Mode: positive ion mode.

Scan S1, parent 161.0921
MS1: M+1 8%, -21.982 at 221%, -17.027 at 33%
84.045 100 C4H6NO+ (C2H7NO2 lost)
87.045 55 C4H7O2+ (C2H6N2O lost)
90.055 21 C3H8NO2+ (C3H5NO lost)
96.967 10
144.066 19 C6H10NO3+ (NH3 lost)
Annotation: Composition C6H13N2O3+; not identified further. Retention time: 0.9 min. CE 35.

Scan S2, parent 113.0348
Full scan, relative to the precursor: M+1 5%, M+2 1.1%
68.013 5 C3H2NO+ (CH3NO lost)
70.029 71 C3H4NO+ (HNCO lost)
95.024 5 C4H3N2O+ (H2O lost)
96.008 42 C4H2NO2+ (NH3 lost)
113.035 100 C4H5N2O2+ precursor
Annotation: Composition C4H5N2O2+; not identified further. Likely class: Diazines. Retention time: 1.2 min. CE 35.

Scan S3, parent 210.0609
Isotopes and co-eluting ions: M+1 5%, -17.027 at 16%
51.988 21
55.935 42
59.049 35 C3H7O+ (C3H5NO6 lost)
66.035 22
68.997 39 C3HO2+ (C3H11NO5 lost)
74.097 29
91.956 35
97.016 24
129.019 100 C5H5O4+ (CH7NO3 lost)
139.003 40
147.029 39 C5H7O5+ (CH5NO2 lost)
149.962 36
149.979 34
149.997 23
157.014 50 C6H5O5+ (2 H2O + NH3 lost)
Annotation: Composition C6H12NO7+; not identified further. Likely class: Carboxylic acids and derivatives. Retention time: 1.6 min. CE 35.

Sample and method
Sample origin: Vibrio cholerae
MS platform: Thermo Fusion Orbitrap
Method: rp pos
Material: bacterial cells
Strain: N16961 background
Run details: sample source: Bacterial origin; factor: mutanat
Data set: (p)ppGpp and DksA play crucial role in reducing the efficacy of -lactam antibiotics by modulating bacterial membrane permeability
